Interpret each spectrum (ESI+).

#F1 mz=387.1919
- ++++ (50-100%): 295.145 [C18H19N2O2+ (C3H8O3 lost)], 356.174 [C20H24N2O4+•]
- +++ (20-50%): 277.136, 325.152 [C19H21N2O3+ (C2H6O2 lost)], 339.170 [C20H23N2O3+ (CH4O2 lost)], 357.183 [C20H25N2O4+ (CH2O lost)], 387.190 [C21H27N2O5+ precursor]
- ++ (5-20%): 180.083, 278.140, 296.146
ID: Likely formula C21H26N2O5 ([M+H]+, ion C21H27N2O5+). Observed at 157 s.

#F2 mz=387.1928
- ++++ (50-100%): 295.145 [C18H19N2O2+ (C3H8O3 lost)], 356.173 [C20H24N2O4+•]
- +++ (20-50%): 277.135 [C18H17N2O+], 325.158, 339.172 [C20H23N2O3+ (CH4O2 lost)], 357.180 [C20H25N2O4+ (CH2O lost)], 387.194 [C21H27N2O5+ precursor]
- ++ (5-20%): 208.079, 296.146, 340.178
ID: Likely formula C21H26N2O5 ([M+H]+, ion C21H27N2O5+). Likely class: Gelsemium alkaloids. Observed at 157 s.

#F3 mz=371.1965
- ++++ (50-100%): 277.134 [C18H17N2O+ (C3H10O3 lost)], 295.144 [C18H19N2O2+ (C3H8O2 lost)], 340.177 [C20H24N2O3+•]
- +++ (20-50%): 208.078 [C14H10NO+], 246.094, 248.105 [C14H16O4+•], 341.183, 371.199 [C21H27N2O4+ precursor]
- ++ (5-20%): 261.119, 312.184 [C19H24N2O2+•]
ID: Likely formula C21H26N2O4 ([M+H]+, ion C21H27N2O4+). Observed at 173 s.
Structure candidates for C21H26N2O4 [M+H]+, most likely first: CON1C(=O)C2(c3ccccc31)C1CC3C(CO1)C1C2C3(C(C)O)CN1C (0.35) | not listed (0.65)

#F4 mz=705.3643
- ++++ (50-100%): 353.186 [C21H25N2O3+]
- +++ (20-50%): 322.168 [C20H22N2O2+•], 354.189
- ++ (5-20%): 323.172
- + (0-5%): 355.190
ID: The ion is C42H49N4O6+. Observed at 186 s.

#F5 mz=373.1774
- ++++ (50-100%): 213.079 [C13H11NO2+•], 313.120 [C17H17N2O4+ (C3H8O lost)], 342.159 [C19H22N2O4+•]
- +++ (20-50%): 214.085
- ++ (5-20%): 176.069, 259.085 [C14H13NO4+•], 268.097 [C16H14NO3+], 314.127 [C17H18N2O4+•], 343.163, 344.173 [C19H24N2O4+•]
ID: Likely formula C20H24N2O5 ([M+H]+, ion C20H25N2O5+). Observed at 205 s.

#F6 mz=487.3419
- ++++ (50-100%): 487.341 [C30H47O5+ precursor]
- ++ (5-20%): 469.331 [C30H45O4+ (H2O lost)], 470.333
- + (0-5%): 107.086 [C8H11+], 135.081 [C9H11O+], 145.102 [C11H13+], 173.134 [C13H17+], 175.148 [C13H19+], 201.168, 451.322 [C30H43O3+ (2 H2O lost)]
ID: The ion is C30H47O5+. Observed at 256 s.
Structure candidates for C30H46O5 [M+H]+, most likely first: Quillaic acid, CC1(C)CCC2(C(=O)O)C(O)CC3(C)C(=CCC4C5(C)CCC(O)C(C)(C=O)C5CCC43C)C2C1 (0.11) | not listed (0.89)

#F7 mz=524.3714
- ++++ (50-100%): 184.074 [C5H15NO4P+]
- ++ (5-20%): 104.107 [C5H14NO+], 185.076, 258.107, 524.367 [C26H55NO7P+ precursor]
- + (0-5%): 125.000 [C2H6O4P+], 341.307 [C21H41O3+], 342.316, 506.366, 507.360
ID: [M+H]+ of LPC 18:0, C26H54NO7P (rule-based lipid annotation). Observed at 395 s.

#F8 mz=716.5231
- ++++ (50-100%): 575.502 [C37H67O4+]
- +++ (20-50%): 576.513 [C33H71NO4P+], 577.517 [C37H69O4+]
- ++ (5-20%): 123.117 [C9H15+], 239.235, 245.226 [C18H29+], 263.241, 306.283, 313.272 [C19H37O3+], 578.524
ID: Fragments are those of a phosphatidylethanolamine. Mass fits PE 34:2, C39H74NO8P, as [M+H]+. Observed at 461 s.

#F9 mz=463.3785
- ++++ (50-100%): 139.075 [C8H11O2+], 177.090 [C11H13O2+]
- +++ (20-50%): 137.061 [C8H9O2+], 151.075 [C9H11O2+], 165.056 [C9H9O3+], 403.351, 445.364
- ++ (5-20%): 178.093, 179.068, 404.358
ID: The ion is C29H51O4+. Observed at 542 s.
Structure candidates for C29H50O4 [M+H]+, most likely first: Alpha-Tocospiro A, CC(=O)C1(O)C(C)=C(C)C(=O)C12CCC(C)(CCCC(C)CCCC(C)CCCC(C)C)O2 (0.29) | (3beta,22R,23R,24S)-3,22,23-Trihydroxystigmastan-6-one, CCC(C(C)C)C(O)C(O)C(C)C1CCC2C3CC(=O)C4CC(O)CCC4(C)C3CCC12C (0.05) | CC(=O)C12OC(C)(CCCC(C)CCCC(C)CCCC(C)C)CCC1(O)C(=O)C(C)=C2C (0.05) | not listed (0.61)

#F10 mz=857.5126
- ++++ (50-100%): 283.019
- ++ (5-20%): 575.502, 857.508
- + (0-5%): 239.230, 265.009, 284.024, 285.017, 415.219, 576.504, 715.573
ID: Likely formula C43H79O13P ([M+Na]+, ion C43H79NaO13P+). Likely class: Glycerophospholipids. Observed at 730 s.

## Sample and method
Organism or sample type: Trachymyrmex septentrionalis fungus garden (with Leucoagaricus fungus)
Mass spectrometer: maXis
Sample: setting: North Carolina (colony collection site); method: UPLC C18 reversed phase, maXis Q-TOF, ESI positive; latitude and longitude as deposited: 34.68 N, 78.60 W; extract: dichloromethane-methanol 2:1; health: healthy; material: fungus garden
Dataset: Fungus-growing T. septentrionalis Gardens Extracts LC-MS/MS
Tags: Trachymyrmex septentrionalis
